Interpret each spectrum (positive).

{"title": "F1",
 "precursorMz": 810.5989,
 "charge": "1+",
 "peaks": [[184.0730,100,"C5H15NO4P+"],[185.0757,7],[186.0789,5],[423.3102,7,"C25H43O5+"],[810.5968,28,"C46H85NO8P+ precursor"]]}
Result: Likely formula C46H84NO8P ([M+H]+, ion C46H85NO8P+). Class: Glycerophospholipids. Retention 10.5 min.

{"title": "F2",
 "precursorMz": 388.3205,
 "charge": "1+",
 "peaks": [[95.0849,4,"C7H11+"],[109.0996,3],[123.1155,3],[136.0763,10,"C8H10NO+"],[148.0751,16,"C9H10NO+"],[149.0799,2],[162.0901,3,"C10H12NO+"],[165.1636,4,"C12H21+"],[166.0852,11,"C9H12NO2+"],[369.3360,3],[370.3079,4,"C25H40NO+ (loss of H2O)"],[370.3379,3],[386.2762,4],[388.3217,100,"C25H42NO2+ precursor"]]}
Result: Best ion formula, uncertain: C25H42NO2+. Retention 10.5 min.

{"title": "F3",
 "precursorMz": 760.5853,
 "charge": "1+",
 "peaks": [[184.0737,100,"C5H15NO4P+"],[185.0762,5],[760.5851,33,"C42H83NO8P+ precursor"]]}
Result: Likely formula C42H82NO8P ([M+H]+, ion C42H83NO8P+). Retention 10.6 min.

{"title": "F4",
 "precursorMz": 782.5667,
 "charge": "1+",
 "peaks": [[146.9820,22,"C2H5NaO4P+"],[147.9798,5,"C3H3NO4P+"],[184.0727,100],[185.0764,7],[363.2839,5],[423.3049,4],[578.5154,4],[599.4944,6],[782.5628,16,"C42H82NNaO8P+ precursor"]]}
Result: The ion is C42H82NNaO8P+. Class: Glycerophospholipids. Retention 10.7 min.

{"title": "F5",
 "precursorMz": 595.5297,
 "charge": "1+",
 "peaks": [[135.1171,7,"C10H15+"],[149.1314,8,"C11H17+"],[163.1467,5],[245.2242,6],[247.2415,15,"C18H31+"],[263.2367,15,"C18H31O+"],[264.2401,5],[265.2531,22,"C18H33O+"],[281.2450,8],[282.2496,6],[283.2611,8,"C18H35O2+"],[295.2621,10,"C19H35O2+"],[297.2790,100,"C19H37O2+"],[298.2827,17]]}
Result: The ion is C37H71O5+. Class: Fatty Acyls. Retention 10.7 min.

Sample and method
Organism: Homo sapiens
Mass spectrometer: maXis
Study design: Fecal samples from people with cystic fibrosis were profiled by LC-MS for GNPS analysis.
Material: feces
Clinical group: cystic fibrosis
Study: CF Fecal study
Tags: cystic fibrosis, fecal
MassIVE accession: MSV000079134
